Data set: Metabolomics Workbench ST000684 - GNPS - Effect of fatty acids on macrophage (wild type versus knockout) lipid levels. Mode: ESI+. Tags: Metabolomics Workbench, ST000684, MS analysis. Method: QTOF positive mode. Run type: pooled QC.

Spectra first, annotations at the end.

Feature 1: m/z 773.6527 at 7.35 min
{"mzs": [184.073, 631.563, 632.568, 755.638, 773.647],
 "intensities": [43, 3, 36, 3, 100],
 "ion": ["C5H15NO4P+", "", "", "C44H88N2O5P+ (loss of H2O)", "C44H90N2O6P+ precursor"]}
Feature 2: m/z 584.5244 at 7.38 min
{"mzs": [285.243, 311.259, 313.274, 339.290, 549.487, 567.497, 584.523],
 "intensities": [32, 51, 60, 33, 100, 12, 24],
 "ion": ["C17H33O3+", "C19H35O3+", "C19H37O3+", "C21H39O3+", "C35H65O4+ (loss of H2O + NH3)", "C35H67O5+ (loss of NH3)", "C35H70NO5+ precursor"]}
Feature 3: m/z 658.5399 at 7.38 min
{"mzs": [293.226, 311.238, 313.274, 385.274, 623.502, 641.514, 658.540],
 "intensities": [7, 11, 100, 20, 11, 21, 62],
 "ion": ["C22H29+", "C22H31O+", "C19H37O3+", "C25H37O3+", "C41H67O4+ (loss of H2O + NH3)", "C41H69O5+ (loss of NH3)", "C41H72NO5+ precursor"]}
Feature 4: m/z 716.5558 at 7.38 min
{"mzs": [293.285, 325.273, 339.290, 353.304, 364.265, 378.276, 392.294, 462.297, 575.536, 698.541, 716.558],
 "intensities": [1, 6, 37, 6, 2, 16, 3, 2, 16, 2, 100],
 "ion": ["", "C20H37O3+", "C21H39O3+", "C22H41O3+", "C25H34NO+", "C19H41NO4P+", "", "C23H45NO6P+", "C38H71O3+", "", "C40H79NO7P+ precursor"]}
Feature 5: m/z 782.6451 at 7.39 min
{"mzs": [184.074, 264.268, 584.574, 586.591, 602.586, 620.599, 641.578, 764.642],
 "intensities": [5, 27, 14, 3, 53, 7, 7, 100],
 "ion": ["", "C18H34N+", "C40H74NO+", "", "C40H76NO2+", "C40H78NO3+", "", "C46H86NO7+ (loss of H2O)"]}
Feature 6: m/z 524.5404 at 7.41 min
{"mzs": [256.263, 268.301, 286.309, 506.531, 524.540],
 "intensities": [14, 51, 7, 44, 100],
 "ion": ["C16H34NO+", "C18H38N+", "C18H40NO+", "C34H68NO+ (loss of H2O)", "C34H70NO2+ precursor"]}
Feature 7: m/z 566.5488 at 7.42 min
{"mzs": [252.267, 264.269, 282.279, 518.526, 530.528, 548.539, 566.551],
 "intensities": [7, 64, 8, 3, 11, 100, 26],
 "ion": ["C17H34N+", "C18H34N+", "C18H36NO+", "", "C36H68NO+ (loss of 2 H2O)", "C36H70NO2+ (loss of H2O)", "C36H72NO3+ precursor"]}
Feature 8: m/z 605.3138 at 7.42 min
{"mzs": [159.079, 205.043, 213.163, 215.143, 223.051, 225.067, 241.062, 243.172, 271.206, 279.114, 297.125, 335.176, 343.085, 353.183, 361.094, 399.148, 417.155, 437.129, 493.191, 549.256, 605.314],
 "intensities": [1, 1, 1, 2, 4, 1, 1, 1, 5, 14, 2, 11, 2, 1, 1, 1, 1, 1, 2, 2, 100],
 "ion": ["C11H11O+", "", "C16H21+", "C15H19O+", "", "", "", "C17H23O+", "C19H27O+", "", "", "", "", "", "", "", "", "", "", "", "C33H51O6P2+ precursor"]}
Feature 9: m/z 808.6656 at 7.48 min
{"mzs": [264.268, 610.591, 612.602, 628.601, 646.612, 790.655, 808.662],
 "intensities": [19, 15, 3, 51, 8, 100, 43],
 "ion": ["C18H34N+", "C42H76NO+", "", "C42H78NO2+", "C42H80NO3+", "C48H88NO7+ (loss of H2O)", "C48H90NO8+ precursor"]}
Feature 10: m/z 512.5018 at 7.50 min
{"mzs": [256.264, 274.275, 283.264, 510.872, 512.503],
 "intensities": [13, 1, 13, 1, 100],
 "ion": ["C16H34NO+", "C16H36NO2+", "C18H35O2+", "", "C32H66NO3+ precursor"]}
Feature 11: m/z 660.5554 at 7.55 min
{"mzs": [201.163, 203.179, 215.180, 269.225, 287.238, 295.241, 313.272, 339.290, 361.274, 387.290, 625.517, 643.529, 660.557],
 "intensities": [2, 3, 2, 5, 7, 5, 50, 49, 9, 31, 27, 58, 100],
 "ion": ["", "C15H23+", "C16H23+", "C20H29+", "C20H31O+", "C22H31+", "C19H37O3+", "C21H39O3+", "C23H37O3+", "C25H39O3+", "C41H69O4+ (loss of H2O + NH3)", "C41H71O5+ (loss of NH3)", "C41H74NO5+ precursor"]}
Feature 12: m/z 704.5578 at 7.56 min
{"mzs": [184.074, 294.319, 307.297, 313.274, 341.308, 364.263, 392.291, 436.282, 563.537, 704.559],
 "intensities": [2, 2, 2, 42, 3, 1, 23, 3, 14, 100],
 "ion": ["C5H15NO4P+", "", "C21H39O+", "C19H37O3+", "", "", "C20H43NO4P+", "C21H43NO6P+", "C37H71O3+", "C39H79NO7P+ precursor"]}
Feature 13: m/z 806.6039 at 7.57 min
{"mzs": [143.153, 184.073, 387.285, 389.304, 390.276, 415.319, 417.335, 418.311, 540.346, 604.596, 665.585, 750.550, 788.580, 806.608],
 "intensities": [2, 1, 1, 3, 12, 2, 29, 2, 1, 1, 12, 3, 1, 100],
 "ion": ["", "", "", "C25H41O3+", "", "C27H43O3+", "C27H45O3+", "", "C29H51NO6P+", "", "", "", "", "C47H85NO7P+ precursor"]}
Feature 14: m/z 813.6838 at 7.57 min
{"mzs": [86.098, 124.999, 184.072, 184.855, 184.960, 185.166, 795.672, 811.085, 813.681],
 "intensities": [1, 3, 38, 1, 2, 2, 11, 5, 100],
 "ion": ["", "", "C5H15NO4P+", "", "", "C10H21N2O+", "C47H92N2O5P+ (loss of H2O)", "", "C47H94N2O6P+ precursor"]}
Feature 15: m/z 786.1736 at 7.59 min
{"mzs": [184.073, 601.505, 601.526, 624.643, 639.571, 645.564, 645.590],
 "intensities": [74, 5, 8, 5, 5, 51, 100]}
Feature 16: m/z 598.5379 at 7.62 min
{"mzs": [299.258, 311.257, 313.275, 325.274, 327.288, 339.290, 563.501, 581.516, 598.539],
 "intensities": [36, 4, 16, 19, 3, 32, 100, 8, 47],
 "ion": ["C18H35O3+", "", "C19H37O3+", "C20H37O3+", "", "C21H39O3+", "C36H67O4+ (loss of H2O + NH3)", "C36H69O5+ (loss of NH3)", "C36H72NO5+ precursor"]}
Feature 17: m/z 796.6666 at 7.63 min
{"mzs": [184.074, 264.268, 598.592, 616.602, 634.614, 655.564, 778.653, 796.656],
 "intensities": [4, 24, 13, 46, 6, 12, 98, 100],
 "ion": ["C12H10NO+", "C18H34N+", "C41H76NO+", "C41H78NO2+", "C41H80NO3+", "", "C47H88NO7+ (loss of H2O)", ""]}
Feature 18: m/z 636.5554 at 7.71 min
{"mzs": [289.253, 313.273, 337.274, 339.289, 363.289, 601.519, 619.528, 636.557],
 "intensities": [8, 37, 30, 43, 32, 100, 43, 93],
 "ion": ["C20H33O+", "C19H37O3+", "C21H37O3+", "C21H39O3+", "C23H39O3+", "C39H69O4+ (loss of H2O + NH3)", "C39H71O5+ (loss of NH3)", "C39H74NO5+ precursor"]}
Feature 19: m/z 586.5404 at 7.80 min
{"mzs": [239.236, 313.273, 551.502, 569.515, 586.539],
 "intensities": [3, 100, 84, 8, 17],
 "ion": ["", "C19H37O3+", "C35H67O4+ (loss of H2O + NH3)", "C35H69O5+ (loss of NH3)", "C35H72NO5+ precursor"]}
Feature 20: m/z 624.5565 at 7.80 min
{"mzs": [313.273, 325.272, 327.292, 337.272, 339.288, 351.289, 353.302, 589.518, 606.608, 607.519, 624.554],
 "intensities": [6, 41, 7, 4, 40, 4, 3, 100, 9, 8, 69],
 "ion": ["C19H37O3+", "C20H37O3+", "", "", "C21H39O3+", "", "", "C38H69O4+ (loss of H2O + NH3)", "", "", "C38H74NO5+ precursor"]}
Feature 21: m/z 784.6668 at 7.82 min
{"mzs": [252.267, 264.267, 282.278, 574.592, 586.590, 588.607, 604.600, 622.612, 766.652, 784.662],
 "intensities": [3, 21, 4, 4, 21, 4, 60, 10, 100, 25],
 "ion": ["", "C18H34N+", "C18H36NO+", "", "C40H76NO+", "C40H78NO+", "C40H78NO2+", "C40H80NO3+", "C46H88NO7+ (loss of H2O)", "C46H90NO8+ precursor"]}
Feature 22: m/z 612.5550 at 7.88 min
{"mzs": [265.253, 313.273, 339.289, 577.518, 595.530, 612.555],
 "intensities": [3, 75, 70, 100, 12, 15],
 "ion": ["", "C19H37O3+", "C21H39O3+", "C37H69O4+ (loss of H2O + NH3)", "C37H71O5+ (loss of NH3)", "C37H74NO5+ precursor"]}
Feature 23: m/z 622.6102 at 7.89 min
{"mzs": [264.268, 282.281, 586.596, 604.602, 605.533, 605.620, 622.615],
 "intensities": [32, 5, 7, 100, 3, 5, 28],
 "ion": ["C18H34N+", "C18H36NO+", "C40H76NO+ (loss of 2 H2O)", "C40H78NO2+ (loss of H2O)", "", "", "C40H80NO3+ precursor"]}
Feature 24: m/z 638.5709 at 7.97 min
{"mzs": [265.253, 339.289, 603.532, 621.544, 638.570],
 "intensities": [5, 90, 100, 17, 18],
 "ion": ["C18H33O+", "C21H39O3+", "C39H71O4+ (loss of H2O + NH3)", "C39H73O5+ (loss of NH3)", "C39H76NO5+ precursor"]}
Feature 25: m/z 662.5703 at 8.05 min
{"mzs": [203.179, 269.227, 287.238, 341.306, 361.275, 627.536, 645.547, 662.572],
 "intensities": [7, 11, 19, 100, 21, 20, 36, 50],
 "ion": ["C15H23+", "C20H29+", "C20H31O+", "C21H41O3+", "C23H37O3+", "C41H71O4+ (loss of H2O + NH3)", "C41H73O5+ (loss of NH3)", "C41H76NO5+ precursor"]}

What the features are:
1 (773.6527): SM 39:1;O2, C44H89N2O6P, [M+H]+; sphingomyelin by its class-specific fragments.
2 (584.5244): [M+NH4]+ of DG 32:1, C35H66O5 (rule-based lipid annotation). Only the total of carbons and double bonds is known.
3 (658.5399): Fragments are those of a diacylglycerol. Mass fits DG 16:0_22:6, C41H68O5, as [M+NH4]+. Double-bond positions are not determined.
4 (716.5558): Likely formula C40H78NO7P ([M+H]+, ion C40H79NO7P+). Confidence 0.99.
5 (782.6451): Likely formula C46H87NO8 ([M+H]+, ion C46H88NO8+). Confidence 0.96.
6 (524.5404): Likely formula C34H69NO2 ([M+H]+, ion C34H70NO2+). Confidence 0.99.
Possible structures for C34H69NO2 [M+H]+ (probability): 30% N-[(2S,3R)-3-hydroxyoctadecan-2-yl]hexadecanamide, CCCCCCCCCCCCCCCC(=O)NC(C)C(O)CCCCCCCCCCCCCCC; 70% none of these
7 (566.5488): [M+H]+ of Cer 18:1;O2/18:0, C36H71NO3 (rule-based lipid annotation). Double-bond positions are not determined.
8 (605.3138): [M+H]+ of Bis (2,4-di-tert-butylphenyl) pentaerythritol diphosphite (C33H50O6P2); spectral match. CC(C)(C)c1ccc(OP2OCC3(CO2)COP(Oc2ccc(C(C)(C)C)cc2C(C)(C)C)OC3)c(C(C)(C)C)c1
9 (808.6656): Likely formula C48H89NO8 ([M+H]+, ion C48H90NO8+). Class: Sphingolipids. Confidence 0.99.
10 (512.5018): Ion formula C32H66NO3+; adduct and structure open. Confidence 0.98.
11 (660.5554): [M+NH4]+ of DG 38:5, C41H70O5 (rule-based lipid annotation).
12 (704.5578): Likely formula C39H78NO7P ([M+H]+, ion C39H79NO7P+). Class: Glycerophospholipids. Confidence 1.00.
13 (806.6039): Likely formula C47H84NO7P ([M+H]+, ion C47H85NO7P+). Class: Glycerophospholipids. Confidence 0.97.
14 (813.6838): Level 3: SM 42:2;O2 | C47H93N2O6P | [M+H]+.
15 (786.1736): Not annotated.
16 (598.5379): Level 3: DG 33:1 | C36H68O5 | [M+NH4]+. Sum composition; the individual chains are not resolved.
17 (796.6666): Likely formula C47H89NO8 ([M+H]+, ion C47H90NO8+). Class: Sphingolipids.
18 (636.5554): diacylglycerol; DG 36:3; C39H70O5; [M+NH4]+.
19 (586.5404): Head-group and chain ions give diacylglycerol: DG 16:0_16:0, C35H68O5, [M+NH4]+.
20 (624.5565): Head-group and chain ions give diacylglycerol: DG 17:1_18:1, C38H70O5, [M+NH4]+.
21 (784.6668): Likely formula C46H89NO8 ([M+H]+, ion C46H90NO8+). Class: Sphingolipids. Confidence 1.00.
22 (612.5550): Level 3: DG 16:0_18:1 | C37H70O5 | [M+NH4]+. Double-bond positions are not determined.
23 (622.6102): Fragments are those of a ceramide. Mass fits Cer 18:1;O2/22:0, C40H79NO3, as [M+H]+.
24 (638.5709): Lipid: DG 18:1_18:1 (C39H72O5, [M+NH4]+). Double-bond positions are not determined.
25 (662.5703): diacylglycerol; DG 18:0_20:4; C41H72O5; [M+NH4]+.
